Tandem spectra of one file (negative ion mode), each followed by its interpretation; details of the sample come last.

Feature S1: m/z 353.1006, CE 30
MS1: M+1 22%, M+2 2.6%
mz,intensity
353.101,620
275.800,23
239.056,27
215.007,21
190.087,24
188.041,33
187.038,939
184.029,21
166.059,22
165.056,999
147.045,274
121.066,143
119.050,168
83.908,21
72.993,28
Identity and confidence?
Ion formula C18H18NaO6-; adduct and structure open. This ion alone may not settle the call. (p = 0.98). Observed at 7.0 min.

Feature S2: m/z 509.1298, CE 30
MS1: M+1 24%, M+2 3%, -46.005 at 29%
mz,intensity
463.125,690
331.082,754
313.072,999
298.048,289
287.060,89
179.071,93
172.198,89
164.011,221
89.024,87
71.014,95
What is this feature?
Fragments: 463.125 C22H23O11-, 331.082 C17H15O7-, 313.072 C17H13O6-. Ion formula C23H25O13-; adduct and structure open. (p = 0.99). Observed at 7.0 min.

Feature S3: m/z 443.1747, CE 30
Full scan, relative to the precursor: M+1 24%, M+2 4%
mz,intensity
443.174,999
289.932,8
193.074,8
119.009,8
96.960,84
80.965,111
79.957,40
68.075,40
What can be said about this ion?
Ion C21H31O8S-, likely [M-H]- of C21H32O8S; structure open. (p = 0.93). Observed at 7.0 min.
Possible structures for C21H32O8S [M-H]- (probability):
0.12 CC12CCC(O)CC1CCC1C2C(=O)CC2(C)C1CCC2(O)C(=O)COS(=O)(=O)O (in silico)
0.88 none of these

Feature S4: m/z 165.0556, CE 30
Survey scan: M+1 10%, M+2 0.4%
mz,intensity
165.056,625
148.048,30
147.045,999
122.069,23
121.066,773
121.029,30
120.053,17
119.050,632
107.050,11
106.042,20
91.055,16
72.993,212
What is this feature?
Ion formula C9H9O3-; adduct and structure open. (p = 1.00) Possibly an in-source product of S1. Observed at 7.0 min.

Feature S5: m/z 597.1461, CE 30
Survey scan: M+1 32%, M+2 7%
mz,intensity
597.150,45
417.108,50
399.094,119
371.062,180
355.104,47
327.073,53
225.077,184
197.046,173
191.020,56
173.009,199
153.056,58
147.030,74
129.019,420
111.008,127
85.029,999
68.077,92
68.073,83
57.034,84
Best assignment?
C26H29O16- fits the precursor and fragments; [M-H]- of C26H30O16. Structure not assigned. Observed at 7.1 min.

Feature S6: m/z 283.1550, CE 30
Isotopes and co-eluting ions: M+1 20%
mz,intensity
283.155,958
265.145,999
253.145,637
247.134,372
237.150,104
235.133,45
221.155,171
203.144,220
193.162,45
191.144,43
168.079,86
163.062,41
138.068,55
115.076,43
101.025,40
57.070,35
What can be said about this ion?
Assigned ions: 265.145 C15H21O4-, 253.145 C14H21O4-. Ion formula C15H23O5-; adduct and structure open. (p = 1.00). Observed at 7.1 min.

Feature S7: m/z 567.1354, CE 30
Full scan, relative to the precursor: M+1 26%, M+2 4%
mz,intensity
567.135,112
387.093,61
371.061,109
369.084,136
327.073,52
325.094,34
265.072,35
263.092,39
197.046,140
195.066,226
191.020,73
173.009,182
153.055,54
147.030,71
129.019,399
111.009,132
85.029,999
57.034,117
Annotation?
Tentative composition C25H27O15-. (p = 0.51). Observed at 7.1 min.

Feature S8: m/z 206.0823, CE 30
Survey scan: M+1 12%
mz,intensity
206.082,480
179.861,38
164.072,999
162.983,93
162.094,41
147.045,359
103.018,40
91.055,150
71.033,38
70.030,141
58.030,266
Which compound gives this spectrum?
[M-H]- of N-acetylphenylalanine (C11H13NO3); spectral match. CC(=O)NC(Cc1ccccc1)C(=O)O. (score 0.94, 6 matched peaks). Observed at 7.1 min.

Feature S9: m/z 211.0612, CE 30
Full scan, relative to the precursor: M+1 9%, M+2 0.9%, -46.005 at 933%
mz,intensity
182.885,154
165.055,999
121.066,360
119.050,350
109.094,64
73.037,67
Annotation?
Ion formula C10H11O5-; adduct and structure open. (p = 1.00). Observed at 7.2 min.

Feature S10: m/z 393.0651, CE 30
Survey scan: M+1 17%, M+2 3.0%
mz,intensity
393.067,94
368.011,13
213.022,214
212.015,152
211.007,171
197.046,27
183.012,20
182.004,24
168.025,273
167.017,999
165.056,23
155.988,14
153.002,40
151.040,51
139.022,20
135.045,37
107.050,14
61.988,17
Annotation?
Fragments: 213.022 C9H9O4S-, 211.007 C9H7O4S-, 167.017 C8H7O2S-. Tentative composition C18H17O8S-. (p = 0.61). Observed at 7.2 min.

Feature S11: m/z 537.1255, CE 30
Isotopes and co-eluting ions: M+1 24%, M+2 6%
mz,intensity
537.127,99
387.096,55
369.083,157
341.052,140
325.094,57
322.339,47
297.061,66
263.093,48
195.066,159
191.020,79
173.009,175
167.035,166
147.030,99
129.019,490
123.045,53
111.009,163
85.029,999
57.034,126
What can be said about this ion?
Ion C24H25O14-, likely [M-H]- of C24H26O14; structure open. (p = 0.98). Observed at 7.2 min.

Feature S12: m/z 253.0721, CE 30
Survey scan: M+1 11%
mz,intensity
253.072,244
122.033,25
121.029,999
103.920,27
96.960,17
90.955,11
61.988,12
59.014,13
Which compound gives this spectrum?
Tentative composition C12H13O6-. (p = 0.67). Observed at 7.2 min.
Possible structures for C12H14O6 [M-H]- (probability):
0.18 4-[2-(2-hydroxyethoxy)ethoxycarbonyl]benzoic acid, O=C(O)c1ccc(C(=O)OCCOCCO)cc1
0.03 4-(2,4-dihydroxybutoxycarbonyl)benzoic acid, O=C(O)c1ccc(C(=O)OCC(O)CCO)cc1
0.79 none of these

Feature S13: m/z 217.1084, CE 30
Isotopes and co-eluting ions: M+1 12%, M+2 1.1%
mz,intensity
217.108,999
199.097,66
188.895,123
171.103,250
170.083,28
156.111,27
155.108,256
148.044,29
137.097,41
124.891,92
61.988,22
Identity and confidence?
Fragment formulas: 199.097 C10H15O4-, 171.103 C9H15O3-, 155.108 C9H15O2-, 137.097 C9H13O-. Ion formula C10H17O5-; adduct and structure open. (p = 1.00). Observed at 7.2 min.

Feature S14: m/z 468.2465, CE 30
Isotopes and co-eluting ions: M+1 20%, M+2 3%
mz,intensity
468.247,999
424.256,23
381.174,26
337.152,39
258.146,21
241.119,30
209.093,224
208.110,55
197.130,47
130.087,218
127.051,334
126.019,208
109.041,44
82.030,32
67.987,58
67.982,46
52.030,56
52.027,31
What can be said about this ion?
Ion C21H34N5O7-, likely [M-H]- of C21H35N5O7; structure open. (p = 0.98). Observed at 7.3 min.

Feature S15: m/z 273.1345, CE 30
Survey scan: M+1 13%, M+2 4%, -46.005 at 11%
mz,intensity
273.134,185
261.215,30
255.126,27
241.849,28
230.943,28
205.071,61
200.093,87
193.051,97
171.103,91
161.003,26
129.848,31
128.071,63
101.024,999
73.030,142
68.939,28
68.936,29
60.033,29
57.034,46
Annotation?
Ion formula C13H21O6-; adduct and structure open. (p = 1.00). Observed at 7.3 min.

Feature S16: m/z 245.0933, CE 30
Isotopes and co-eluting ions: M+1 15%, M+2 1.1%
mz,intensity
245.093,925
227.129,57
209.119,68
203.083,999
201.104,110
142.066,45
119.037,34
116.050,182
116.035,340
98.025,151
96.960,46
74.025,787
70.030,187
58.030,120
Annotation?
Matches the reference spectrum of N-Acetyltryptophan. Formula C13H14N2O3, ion [M-H]-, structure CC(=O)NC(Cc1c[nH]c2ccccc12)C(=O)O. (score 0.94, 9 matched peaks). Observed at 7.3 min.

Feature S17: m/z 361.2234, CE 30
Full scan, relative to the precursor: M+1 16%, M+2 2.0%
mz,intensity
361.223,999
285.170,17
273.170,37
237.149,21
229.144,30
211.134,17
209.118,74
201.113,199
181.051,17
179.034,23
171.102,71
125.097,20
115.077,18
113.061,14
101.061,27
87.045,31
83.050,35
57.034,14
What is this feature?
Ion C18H33O7-, likely [M-H]- of C18H34O7; structure open. (p = 0.93). Observed at 7.3 min.

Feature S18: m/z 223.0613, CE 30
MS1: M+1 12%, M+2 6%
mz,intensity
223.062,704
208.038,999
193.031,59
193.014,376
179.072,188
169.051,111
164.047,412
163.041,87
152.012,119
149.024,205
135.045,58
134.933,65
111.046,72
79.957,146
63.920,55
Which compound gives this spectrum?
Peaks explained: 193.014 C9H5O5-, 179.072 C10H11O3-, 169.051 C8H9O4-, 163.041 C9H7O3-, 149.024 C8H5O3-, 135.045 C8H7O2-. Putatively Sinapic acid (C11H12O5, [M-H]-): COc1cc(C=CC(=O)O)cc(OC)c1O. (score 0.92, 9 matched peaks). Observed at 7.3 min.

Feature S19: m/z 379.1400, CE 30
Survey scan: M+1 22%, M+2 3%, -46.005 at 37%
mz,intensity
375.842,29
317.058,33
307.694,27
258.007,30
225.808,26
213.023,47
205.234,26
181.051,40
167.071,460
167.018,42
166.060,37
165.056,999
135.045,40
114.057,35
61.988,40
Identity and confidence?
Peaks explained: 181.051 C9H9O4-, 167.071 C9H11O3-, 165.056 C9H9O3-. Ion formula C19H23O8-; adduct and structure open. (p = 0.91). Observed at 7.3 min.

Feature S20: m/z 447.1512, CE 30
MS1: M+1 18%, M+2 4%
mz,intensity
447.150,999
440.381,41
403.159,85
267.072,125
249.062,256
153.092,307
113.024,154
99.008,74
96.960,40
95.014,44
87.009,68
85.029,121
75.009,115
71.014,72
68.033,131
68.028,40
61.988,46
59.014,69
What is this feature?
Assigned ions: 267.072 C9H15O9-, 249.062 C9H13O8-, 153.092 C9H13O2-, 113.024 C5H5O3-. Ion formula C19H27O12-; adduct and structure open. (p = 1.00). Observed at 7.4 min.

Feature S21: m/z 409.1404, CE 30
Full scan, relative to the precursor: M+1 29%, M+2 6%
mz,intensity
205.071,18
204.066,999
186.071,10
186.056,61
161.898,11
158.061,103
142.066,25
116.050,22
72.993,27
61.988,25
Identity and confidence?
Peaks explained: 204.066 C11H10NO3-, 186.056 C11H8NO2-, 158.061 C10H8NO-. Ion formula C22H21N2O6-; adduct and structure open. (p = 1.00). Observed at 7.5 min.

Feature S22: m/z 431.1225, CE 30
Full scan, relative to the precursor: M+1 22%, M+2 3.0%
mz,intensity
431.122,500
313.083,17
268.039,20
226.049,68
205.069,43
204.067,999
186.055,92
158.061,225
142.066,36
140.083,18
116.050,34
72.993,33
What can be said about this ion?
Ion formula C22H20N2NaO6-; adduct and structure open. This ion alone may not settle the call. (p = 0.97). Observed at 7.5 min.

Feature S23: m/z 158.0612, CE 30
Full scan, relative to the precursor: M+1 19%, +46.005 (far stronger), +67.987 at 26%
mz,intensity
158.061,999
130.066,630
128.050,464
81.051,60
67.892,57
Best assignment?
Ion C10H8NO-, likely [M-H]- of C10H9NO; structure open. (p = 0.98). Observed at 7.5 min.
Possible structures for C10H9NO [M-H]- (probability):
0.41 Indole-3-acetaldehyde, O=CCc1c[nH]c2ccccc12
0.59 none of these

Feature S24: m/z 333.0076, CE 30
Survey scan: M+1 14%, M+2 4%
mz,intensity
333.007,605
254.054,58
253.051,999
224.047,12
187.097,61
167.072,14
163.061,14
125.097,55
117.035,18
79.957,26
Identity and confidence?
Ion C15H9O7S-, likely [M-H]- of C15H10O7S; structure open. (p = 0.98). Observed at 7.5 min.
Possible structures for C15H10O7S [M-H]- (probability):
0.10 Daidzein 4'-sulfate, O=c1c(-c2ccc(OS(=O)(=O)O)cc2)coc2cc(O)ccc12
0.03 [3-(4-hydroxyphenyl)-4-oxochromen-7-yl] hydrogen sulfate, O=c1c(-c2ccc(O)cc2)coc2cc(OS(=O)(=O)O)ccc12
0.87 none of these

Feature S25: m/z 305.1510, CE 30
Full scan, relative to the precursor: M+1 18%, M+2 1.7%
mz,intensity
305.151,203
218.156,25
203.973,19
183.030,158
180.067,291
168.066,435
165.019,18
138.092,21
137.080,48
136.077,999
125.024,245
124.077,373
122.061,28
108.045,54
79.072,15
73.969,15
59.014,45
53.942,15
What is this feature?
Assigned ions: 168.066 C8H10NO3-, 136.077 C8H10NO-, 124.077 C7H10NO-. Ion formula C16H21N2O4-; adduct and structure open. (p = 0.91). Observed at 7.6 min.

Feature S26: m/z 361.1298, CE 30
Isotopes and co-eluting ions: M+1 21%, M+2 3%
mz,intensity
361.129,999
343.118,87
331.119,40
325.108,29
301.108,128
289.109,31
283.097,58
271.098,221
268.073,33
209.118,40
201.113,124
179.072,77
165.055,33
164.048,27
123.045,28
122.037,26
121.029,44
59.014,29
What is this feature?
Fragment formulas: 301.108 C17H17O5-, 271.098 C16H15O4-. Ion formula C19H21O7-; adduct and structure open. (p = 1.00). Observed at 7.6 min.

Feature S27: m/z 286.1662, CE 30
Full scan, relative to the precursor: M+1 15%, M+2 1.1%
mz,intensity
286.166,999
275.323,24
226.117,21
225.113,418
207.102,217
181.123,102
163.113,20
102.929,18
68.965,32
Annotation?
Ion C14H24NO5-, likely [M-H]- of C14H25NO5; structure open. (p = 0.99). Observed at 7.6 min.

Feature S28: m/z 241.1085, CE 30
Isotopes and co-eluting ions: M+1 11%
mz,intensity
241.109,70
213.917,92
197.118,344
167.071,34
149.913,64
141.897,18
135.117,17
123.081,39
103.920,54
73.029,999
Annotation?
Ion C12H17O5-, likely [M-H]- of C12H18O5; structure open. (p = 0.86). Observed at 7.6 min.

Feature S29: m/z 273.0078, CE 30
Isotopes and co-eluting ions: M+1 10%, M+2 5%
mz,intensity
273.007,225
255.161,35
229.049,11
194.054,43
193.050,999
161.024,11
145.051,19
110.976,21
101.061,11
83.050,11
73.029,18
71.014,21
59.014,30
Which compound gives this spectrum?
Ion C10H9O7S-, likely [M-H]- of C10H10O7S; structure open. (p = 0.97). Observed at 7.6 min.
Possible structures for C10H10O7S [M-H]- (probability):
0.15 methyl 3-(4-hydroxy-3-sulfooxyphenyl)prop-2-enoate, COC(=O)C=Cc1ccc(O)c(OS(=O)(=O)O)c1
0.06 methyl 3-(3-hydroxy-4-sulfooxyphenyl)prop-2-enoate, COC(=O)C=Cc1ccc(OS(=O)(=O)O)c(O)c1
0.79 none of these

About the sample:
Instrument: Thermo Scientific Q Exactive Plus
MassIVE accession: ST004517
